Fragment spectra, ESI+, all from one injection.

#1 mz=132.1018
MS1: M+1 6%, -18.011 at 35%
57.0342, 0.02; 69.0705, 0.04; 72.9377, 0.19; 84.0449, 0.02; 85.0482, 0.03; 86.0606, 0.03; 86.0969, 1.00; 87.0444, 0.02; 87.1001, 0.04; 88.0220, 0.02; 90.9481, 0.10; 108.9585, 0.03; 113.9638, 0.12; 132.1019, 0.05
C6H14NO2+; most likely C6H13NO2 as [M+H]+. No structure assigned. tR 1.1 min. Collision energy 30.
Peak formulas, by exact mass: 86.0969 C5H12N+ loss of CH2O2 | 132.1019 C6H14NO2+ (precursor)
Candidates for C6H13NO2 [M+H]+, with the chance of each: 0.26 Leucine, CC(C)CC(N)C(=O)O | 0.14 Isoleucine, CCC(C)C(N)C(=O)O | 0.60 none of these

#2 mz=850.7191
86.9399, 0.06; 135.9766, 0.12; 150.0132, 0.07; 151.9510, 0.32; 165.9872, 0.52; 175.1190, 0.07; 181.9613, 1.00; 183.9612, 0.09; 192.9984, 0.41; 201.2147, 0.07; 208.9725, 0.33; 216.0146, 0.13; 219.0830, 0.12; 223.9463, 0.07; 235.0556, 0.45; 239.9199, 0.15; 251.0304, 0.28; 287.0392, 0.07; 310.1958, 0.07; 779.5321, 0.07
No annotation. tR 1.4 min. Collision energy 30.

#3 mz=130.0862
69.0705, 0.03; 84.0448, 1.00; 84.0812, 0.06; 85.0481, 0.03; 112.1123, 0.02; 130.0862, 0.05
The ion is C6H12NO2+. tR 1.1 min. Collision energy 30.
Peak formulas, by exact mass: 84.0448 C4H6NO+ loss of C2H6O | 84.0812 C5H10N+ loss of CH2O2 | 130.0862 C6H12NO2+ (precursor)

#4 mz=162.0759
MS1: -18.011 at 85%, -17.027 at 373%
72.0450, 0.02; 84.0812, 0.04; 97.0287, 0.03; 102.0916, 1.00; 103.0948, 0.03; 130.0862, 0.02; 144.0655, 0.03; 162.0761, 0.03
The ion is C6H12NO4+. tR 1.4 min. Collision energy 30.

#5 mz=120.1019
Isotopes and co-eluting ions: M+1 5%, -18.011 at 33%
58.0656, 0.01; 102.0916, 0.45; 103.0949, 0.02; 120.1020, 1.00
The ion is C5H14NO2+. Class: Organonitrogen compounds. tR 1.4 min. Collision energy 30.
Peak formulas, by exact mass: 102.0916 C5H12NO+ loss of H2O | 120.1020 C5H14NO2+ (precursor)
Candidates for C5H13NO2 [M+H]+, with the chance of each: 0.47 1-hydroxy-2-(trimethylazaniumyl)ethanolate, C[N+](C)(C)CC([O-])O | 0.53 none of these

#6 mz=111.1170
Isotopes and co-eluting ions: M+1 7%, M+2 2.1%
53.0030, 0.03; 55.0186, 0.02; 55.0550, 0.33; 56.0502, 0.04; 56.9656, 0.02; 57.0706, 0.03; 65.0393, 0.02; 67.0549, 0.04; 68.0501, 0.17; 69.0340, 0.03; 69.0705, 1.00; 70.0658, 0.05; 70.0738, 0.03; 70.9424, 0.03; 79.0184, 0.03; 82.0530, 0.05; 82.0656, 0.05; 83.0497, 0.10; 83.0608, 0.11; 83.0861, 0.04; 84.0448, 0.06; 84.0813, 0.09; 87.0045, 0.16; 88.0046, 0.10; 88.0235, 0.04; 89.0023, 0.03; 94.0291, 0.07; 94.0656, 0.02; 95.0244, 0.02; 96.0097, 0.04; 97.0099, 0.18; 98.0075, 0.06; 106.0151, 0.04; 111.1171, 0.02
The ion is C8H15+. tR 1.1 min. Collision energy 30.
Peak formulas, by exact mass: 55.0550 C4H7+ loss of C4H8 | 67.0549 C5H7+ loss of C3H8 | 69.0705 C5H9+ loss of C3H6 | 111.1171 C8H15+ (precursor)

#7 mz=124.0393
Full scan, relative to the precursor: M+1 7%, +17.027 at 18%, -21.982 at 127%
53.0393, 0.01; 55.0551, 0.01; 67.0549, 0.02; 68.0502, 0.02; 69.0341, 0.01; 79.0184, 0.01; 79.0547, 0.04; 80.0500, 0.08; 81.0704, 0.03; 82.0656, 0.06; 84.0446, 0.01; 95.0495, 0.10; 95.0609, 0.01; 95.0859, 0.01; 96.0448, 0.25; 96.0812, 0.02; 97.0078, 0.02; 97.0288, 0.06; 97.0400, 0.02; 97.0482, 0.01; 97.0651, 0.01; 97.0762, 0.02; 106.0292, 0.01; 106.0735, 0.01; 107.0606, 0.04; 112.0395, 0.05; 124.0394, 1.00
The ion is C6H6NO2+. tR 1.1 min. Collision energy 30.
Peak formulas, by exact mass: 68.0502 C4H6N+ loss of C2O2 | 79.0184 C5H3O+ loss of CH3NO | 80.0500 C5H6N+ loss of CO2 | 96.0448 C5H6NO+ loss of CO | 97.0288 C5H5O2+ loss of HCN | 124.0394 C6H6NO2+ (precursor)
Candidates for C6H5NO2 [M+H]+, with the chance of each: 0.30 nicotinic acid, O=C(O)c1cccnc1 | 0.70 none of these

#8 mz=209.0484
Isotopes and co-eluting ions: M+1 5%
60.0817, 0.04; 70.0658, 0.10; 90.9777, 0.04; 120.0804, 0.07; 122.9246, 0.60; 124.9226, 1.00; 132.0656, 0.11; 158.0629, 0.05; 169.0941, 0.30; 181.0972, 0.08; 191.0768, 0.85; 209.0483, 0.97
Not annotated. tR 1.3 min. Collision energy 30.

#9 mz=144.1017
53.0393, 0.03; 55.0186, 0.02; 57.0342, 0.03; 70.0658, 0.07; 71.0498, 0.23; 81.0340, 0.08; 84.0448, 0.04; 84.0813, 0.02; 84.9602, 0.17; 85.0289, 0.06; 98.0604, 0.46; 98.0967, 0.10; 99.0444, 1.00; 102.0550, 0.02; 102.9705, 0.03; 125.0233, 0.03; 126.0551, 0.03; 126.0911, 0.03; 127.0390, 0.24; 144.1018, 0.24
The ion is C7H14NO2+. tR 1.1 min. Collision energy 30.
Peak formulas, by exact mass: 70.0658 C4H8N+ loss of C3H6O2 | 71.0498 C4H7O+ loss of C3H7NO | 81.0340 C5H5O+ loss of C2H9NO | 84.0448 C4H6NO+ loss of C3H8O | 85.0289 C4H5O2+ loss of C3H9N | 98.0604 C5H8NO+ loss of C2H6O | 98.0967 C6H12N+ loss of CH2O2 | 99.0444 C5H7O2+ loss of C2H7N | 144.1018 C7H14NO2+ (precursor)

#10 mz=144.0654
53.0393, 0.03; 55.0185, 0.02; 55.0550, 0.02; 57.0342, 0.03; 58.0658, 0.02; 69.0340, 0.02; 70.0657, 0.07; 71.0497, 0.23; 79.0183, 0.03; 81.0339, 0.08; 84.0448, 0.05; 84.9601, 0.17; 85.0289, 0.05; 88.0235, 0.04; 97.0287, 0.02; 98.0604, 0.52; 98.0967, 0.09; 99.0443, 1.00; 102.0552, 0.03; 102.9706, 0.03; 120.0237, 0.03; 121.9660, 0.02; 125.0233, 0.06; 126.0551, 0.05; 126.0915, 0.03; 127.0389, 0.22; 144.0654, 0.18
The ion is C6H10NO3+. tR 1.1 min. Collision energy 30.
Peak formulas, by exact mass: 70.0657 C4H8N+ loss of C2H2O3 | 71.0497 C4H7O+ loss of C2H3NO2 | 81.0339 C5H5O+ loss of CH5NO2 | 84.0448 C4H6NO+ loss of C2H4O2 | 85.0289 C4H5O2+ loss of C2H5NO | 98.0604 C5H8NO+ loss of CH2O2 | 99.0443 C5H7O2+ loss of CH3NO | 126.0551 C6H8NO2+ loss of H2O | 127.0389 C6H7O3+ loss of NH3 | 144.0654 C6H10NO3+ (precursor)

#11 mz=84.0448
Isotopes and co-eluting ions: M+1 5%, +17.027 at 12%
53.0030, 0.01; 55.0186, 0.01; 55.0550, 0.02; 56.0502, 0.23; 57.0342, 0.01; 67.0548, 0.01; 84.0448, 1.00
Unknown. tR 1.0 min. Collision energy 30.

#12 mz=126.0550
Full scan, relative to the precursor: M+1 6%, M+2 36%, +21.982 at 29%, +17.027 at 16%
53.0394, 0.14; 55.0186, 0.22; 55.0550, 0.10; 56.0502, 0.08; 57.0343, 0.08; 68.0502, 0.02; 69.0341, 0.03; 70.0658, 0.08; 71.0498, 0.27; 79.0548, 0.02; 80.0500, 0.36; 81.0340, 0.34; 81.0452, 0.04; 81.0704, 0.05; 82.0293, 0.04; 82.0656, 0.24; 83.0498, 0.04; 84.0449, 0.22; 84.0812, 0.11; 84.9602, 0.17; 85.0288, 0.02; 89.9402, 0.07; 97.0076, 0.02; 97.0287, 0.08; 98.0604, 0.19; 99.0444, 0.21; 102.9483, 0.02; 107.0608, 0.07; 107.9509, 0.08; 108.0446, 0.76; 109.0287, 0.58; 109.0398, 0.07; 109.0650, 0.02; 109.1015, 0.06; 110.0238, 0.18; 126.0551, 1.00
The ion is C6H8NO2+. tR 1.1 min. Collision energy 30.
Peak formulas, by exact mass: 53.0394 C4H5+ loss of C2H3NO2 | 55.0186 C3H3O+ loss of C3H5NO | 55.0550 C4H7+ loss of C2HNO2 | 56.0502 C3H6N+ loss of C3H2O2 | 57.0343 C3H5O+ loss of C3H3NO | 69.0341 C4H5O+ loss of C2H3NO | 70.0658 C4H8N+ loss of C2O2 | 71.0498 C4H7O+ loss of C2HNO | 80.0500 C5H6N+ loss of CH2O2 | 81.0340 C5H5O+ loss of CH3NO | 82.0293 C4H4NO+ loss of C2H4O | 82.0656 C5H8N+ loss of CO2 | 83.0498 C5H7O+ loss of HNCO | 84.0449 C4H6NO+ loss of C2H2O | 97.0287 C5H5O2+ loss of CH3N | 98.0604 C5H8NO+ loss of CO | 99.0444 C5H7O2+ loss of HCN | 108.0446 C6H6NO+ loss of H2O | 109.0287 C6H5O2+ loss of NH3 | 110.0238 C5H4NO2+ loss of CH4 | 126.0551 C6H8NO2+ (precursor)

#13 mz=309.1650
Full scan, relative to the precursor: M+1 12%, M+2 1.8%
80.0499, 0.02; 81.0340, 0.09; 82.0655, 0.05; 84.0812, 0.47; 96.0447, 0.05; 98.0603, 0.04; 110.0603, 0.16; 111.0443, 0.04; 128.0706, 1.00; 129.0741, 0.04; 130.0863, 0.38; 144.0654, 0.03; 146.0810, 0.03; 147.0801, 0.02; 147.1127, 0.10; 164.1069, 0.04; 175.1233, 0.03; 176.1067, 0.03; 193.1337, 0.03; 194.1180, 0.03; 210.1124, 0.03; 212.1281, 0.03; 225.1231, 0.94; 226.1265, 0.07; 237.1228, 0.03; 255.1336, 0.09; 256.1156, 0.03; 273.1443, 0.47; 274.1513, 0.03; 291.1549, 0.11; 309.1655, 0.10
Putatively fructosyl-lysine (C12H24N2O7, [M+H]+): NC(CCCCNCC(=O)C(O)C(O)C(O)CO)C(=O)O. tR 1.3 min. Collision energy 30.
Peak formulas, by exact mass: 80.0499 C5H6N+ | 81.0340 C5H5O+ | 82.0655 C5H8N+ | 84.0812 C5H10N+ | 96.0447 C5H6NO+ | 98.0603 C5H8NO+ | 110.0603 C6H8NO+ | 111.0443 C6H7O2+ | 128.0706 C6H10NO2+ | 130.0863 C6H12NO2+ | 144.0654 C6H10NO3+ | 146.0810 C6H12NO3+ | 147.0801 C10H11O+ | 147.1127 C6H15N2O2+ | 164.1069 C10H14NO+ | 175.1233 C11H15N2+ | 176.1067 C11H14NO+ | 193.1337 C11H17N2O+ | 194.1180 C11H16NO2+ | 212.1281 C11H18NO3+ loss of CH7NO4 | 225.1231 C11H17N2O3+ loss of CH8O4 | 255.1336 C12H19N2O4+ loss of 3 H2O | 273.1443 C12H21N2O5+ loss of 2 H2O | 291.1549 C12H23N2O6+ loss of H2O | 309.1655 C12H25N2O7+ (precursor)

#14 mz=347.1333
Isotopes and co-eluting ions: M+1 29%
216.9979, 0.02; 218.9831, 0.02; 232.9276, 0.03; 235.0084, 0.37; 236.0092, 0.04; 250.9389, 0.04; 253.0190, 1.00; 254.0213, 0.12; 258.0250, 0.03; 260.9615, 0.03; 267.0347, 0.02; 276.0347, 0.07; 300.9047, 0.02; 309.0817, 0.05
Unassigned. tR 1.2 min. Collision energy 30.

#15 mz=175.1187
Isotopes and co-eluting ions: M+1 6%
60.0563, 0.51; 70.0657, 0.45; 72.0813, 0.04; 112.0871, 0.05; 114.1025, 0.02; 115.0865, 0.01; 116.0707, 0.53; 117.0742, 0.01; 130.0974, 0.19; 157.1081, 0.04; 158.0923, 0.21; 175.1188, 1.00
Arginine, C6H14N4O2, [M+H]+, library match (level 2). SMILES N=C(N)NCCCC(N)C(=O)O. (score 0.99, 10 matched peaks). tR 1.4 min. Collision energy 30.
Peak formulas, by exact mass: 70.0657 C4H8N+ | 72.0813 C4H10N+ | 112.0871 C5H10N3+ loss of CH5NO2 | 114.1025 C5H12N3+ loss of CH3NO2 | 115.0865 C5H11N2O+ loss of CH4N2O | 116.0707 C5H10NO2+ loss of CH5N3 | 130.0974 C5H12N3O+ loss of CH3NO | 157.1081 C6H13N4O+ loss of H2O | 158.0923 C6H12N3O2+ loss of NH3 | 175.1188 C6H15N4O2+ (precursor)

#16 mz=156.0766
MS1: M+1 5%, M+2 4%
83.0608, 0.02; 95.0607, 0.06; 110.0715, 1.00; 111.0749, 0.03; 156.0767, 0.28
Best structure, with high confidence: histidine, NC(Cc1c[nH]cn1)C(=O)O (C6H9N3O2, [M+H]+). Class: Carboxylic acids and derivatives. tR 1.3 min. Collision energy 30.
Peak formulas, by exact mass: 95.0607 C5H7N2+ loss of CH3NO2 | 110.0715 C5H8N3+ histidine immonium | 156.0767 C6H10N3O2+ (precursor)
Candidates for C6H9N3O2 [M+H]+, with the chance of each: 0.91 histidine, NC(Cc1c[nH]cn1)C(=O)O | 0.09 none of these

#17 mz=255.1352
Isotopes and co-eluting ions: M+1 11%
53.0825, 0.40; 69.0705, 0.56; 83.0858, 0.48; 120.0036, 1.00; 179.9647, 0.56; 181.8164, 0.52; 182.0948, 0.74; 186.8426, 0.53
Not annotated. tR 1.4 min. Collision energy 30.

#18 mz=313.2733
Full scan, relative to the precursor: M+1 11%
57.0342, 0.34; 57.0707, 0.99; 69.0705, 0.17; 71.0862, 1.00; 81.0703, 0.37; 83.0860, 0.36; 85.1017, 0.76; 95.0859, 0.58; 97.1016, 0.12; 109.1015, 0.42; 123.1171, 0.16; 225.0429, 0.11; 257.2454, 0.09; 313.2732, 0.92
[M+H-H2O]+ of MG 16:0, C19H38O4. tR 1.0 min. Collision energy 30.
Peak formulas, by exact mass: 57.0342 C3H5O+ | 57.0707 C4H9+ | 69.0705 C5H9+ | 71.0862 C5H11+ | 81.0703 C6H9+ | 83.0860 C6H11+ | 85.1017 C6H13+ | 95.0859 C7H11+ | 97.1016 C7H13+ | 109.1015 C8H13+ | 123.1171 C9H15+ | 313.2732 C19H37O3+ (precursor)

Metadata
Source: Mus musculus
Mass spectrometer: Thermo Q Exactive Orbitrap
Study design: Mice underwent unilateral renal ischemia-reperfusion (UIR) or sham surgery, then received FG4592 or vehicle daily for 18 days. Kidney metabolomes at day 21 were compared to study the AKI to CKD transition and the effect of FG4592.
This injection: time: day 21 after surgery; material: kidney; strain: C57BL/6; method: positive mode; treatment: unilateral ischemia-reperfusion (UIR)
Dataset: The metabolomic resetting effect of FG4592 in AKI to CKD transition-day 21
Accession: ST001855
